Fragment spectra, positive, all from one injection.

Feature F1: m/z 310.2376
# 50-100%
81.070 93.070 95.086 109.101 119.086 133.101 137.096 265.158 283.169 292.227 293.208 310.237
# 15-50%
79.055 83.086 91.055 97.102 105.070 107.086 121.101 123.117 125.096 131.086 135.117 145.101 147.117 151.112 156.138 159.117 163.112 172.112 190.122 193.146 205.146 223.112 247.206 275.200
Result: The ion is C18H32NO3+. May be an in-source fragment. Eluted at 5.2 min.

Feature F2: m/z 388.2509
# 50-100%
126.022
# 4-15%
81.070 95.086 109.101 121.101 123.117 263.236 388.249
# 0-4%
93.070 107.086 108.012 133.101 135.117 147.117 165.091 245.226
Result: FA 18:2 amide of taurine, C20H37NO4S, [M+H]+ (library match). (N-acyl amide). Eluted at 5.2 min.

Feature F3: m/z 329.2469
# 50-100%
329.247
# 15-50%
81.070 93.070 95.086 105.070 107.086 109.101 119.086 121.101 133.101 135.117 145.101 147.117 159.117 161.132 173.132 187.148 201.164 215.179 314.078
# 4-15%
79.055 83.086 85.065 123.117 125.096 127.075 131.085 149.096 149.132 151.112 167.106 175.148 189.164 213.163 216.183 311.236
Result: The ion is C22H33O2+. Eluted at 5.2 min.

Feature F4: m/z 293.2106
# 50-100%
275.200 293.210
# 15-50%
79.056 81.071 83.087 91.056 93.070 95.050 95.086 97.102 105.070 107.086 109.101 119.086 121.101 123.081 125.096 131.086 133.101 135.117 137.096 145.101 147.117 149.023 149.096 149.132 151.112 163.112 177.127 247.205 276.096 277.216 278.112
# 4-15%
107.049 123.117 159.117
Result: The ion is C18H29O3+. Eluted at 5.2 min.

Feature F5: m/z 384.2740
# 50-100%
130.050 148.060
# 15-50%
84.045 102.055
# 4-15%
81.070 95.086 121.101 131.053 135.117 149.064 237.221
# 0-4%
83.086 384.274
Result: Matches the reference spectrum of FA 16:1 amide of glutamic acid: C21H37NO5, ion [M+H]+. Double-bond position and branching are not determined. Belongs to N-acyl amide. Eluted at 5.2 min.

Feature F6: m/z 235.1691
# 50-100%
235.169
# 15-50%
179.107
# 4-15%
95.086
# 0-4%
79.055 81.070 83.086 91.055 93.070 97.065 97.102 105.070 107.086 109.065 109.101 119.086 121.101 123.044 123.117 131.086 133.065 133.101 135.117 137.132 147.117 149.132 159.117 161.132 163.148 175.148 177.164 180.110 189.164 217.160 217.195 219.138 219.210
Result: The ion is C15H23O2+. Eluted at 5.2 min.

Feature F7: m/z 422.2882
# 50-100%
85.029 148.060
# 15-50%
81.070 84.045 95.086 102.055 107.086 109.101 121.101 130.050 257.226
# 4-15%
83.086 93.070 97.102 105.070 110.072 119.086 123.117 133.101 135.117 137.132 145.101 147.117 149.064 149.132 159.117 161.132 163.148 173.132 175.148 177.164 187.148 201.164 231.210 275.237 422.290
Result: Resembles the [M+H]+ spectrum of FA 19:1 amide of glutamic acid (m/z 426.3214); the precursor differs by -H4. Likely C24H39NO5, observed as [M+H]+. Suggests four fewer hydrogens (two more double bonds or rings). Treat the relationship as a lead only. Eluted at 5.2 min.

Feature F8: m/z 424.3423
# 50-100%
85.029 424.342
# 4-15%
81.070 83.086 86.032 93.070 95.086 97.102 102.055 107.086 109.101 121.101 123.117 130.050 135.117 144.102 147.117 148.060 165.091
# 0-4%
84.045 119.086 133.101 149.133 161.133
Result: Level 3: C25H45NO4 | [M+H]+ | CAR 18:2 or isomer. Compound class: acylcarnitine. Eluted at 5.2 min.

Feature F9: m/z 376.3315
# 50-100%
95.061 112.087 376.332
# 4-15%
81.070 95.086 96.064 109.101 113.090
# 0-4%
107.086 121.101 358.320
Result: C23H42N3O+; most likely C23H41N3O as [M+H]+. No structure assigned. Class: Fatty Acyls. Eluted at 5.2 min.

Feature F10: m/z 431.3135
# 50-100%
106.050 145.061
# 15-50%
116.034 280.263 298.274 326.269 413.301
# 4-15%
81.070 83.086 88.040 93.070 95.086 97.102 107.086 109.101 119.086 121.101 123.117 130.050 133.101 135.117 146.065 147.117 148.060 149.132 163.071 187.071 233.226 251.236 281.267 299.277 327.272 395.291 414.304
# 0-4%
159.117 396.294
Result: C22H43N2O6+; most likely C22H42N2O6 as [M+H]+. No structure assigned. Class: Carboxylic acids and derivatives. Eluted at 5.2 min.
Ranked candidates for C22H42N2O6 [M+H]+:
N-3-hydroxy-13-methyl-hexadecanoyl glycyl-serine, CC(C)CCCCCCCCCCCC(O)CC(=O)NCC(=O)NC(CO)C(=O)O 30%
CCCCCCCCCCCCCCC(O)CC(=O)NCC(=O)NC(CO)C(=O)O (in silico) 3%
CCCC(C)CCCCCCCCCC(O)CC(=O)NCC(=O)NC(CO)C(=O)O 3%
none of these 64%

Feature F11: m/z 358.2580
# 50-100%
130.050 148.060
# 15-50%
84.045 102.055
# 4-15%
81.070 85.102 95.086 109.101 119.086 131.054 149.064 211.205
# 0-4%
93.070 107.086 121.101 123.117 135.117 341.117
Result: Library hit: CCCCCCCCCCCCCC(=O)NC(CCC(=O)O)C(=O)O; C19H35NO5; [M+H]+. The spectrum does not place double bonds or branches. Eluted at 5.2 min.

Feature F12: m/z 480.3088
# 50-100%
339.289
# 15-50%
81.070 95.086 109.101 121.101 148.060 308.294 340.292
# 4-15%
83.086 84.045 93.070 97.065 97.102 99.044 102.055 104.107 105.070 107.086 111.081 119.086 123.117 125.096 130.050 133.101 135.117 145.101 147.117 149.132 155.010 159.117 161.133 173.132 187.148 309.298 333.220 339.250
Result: Fragments are those of a lysophosphatidylethanolamine. Mass fits LPE 18:1, C23H46NO7P, as [M+H]+. The chain is known only by its carbons and double bonds. Eluted at 5.2 min.

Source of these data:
Study organism: Homo sapiens
Mass spectrometer: Q Exactive
Preparation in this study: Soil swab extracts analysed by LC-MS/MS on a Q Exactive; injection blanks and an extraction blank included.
This injection: setting: pine forest; material: soil beneath corpse left hip; treatment: corpse decomposition; health: post rupture; time: 10 days since placement
Project: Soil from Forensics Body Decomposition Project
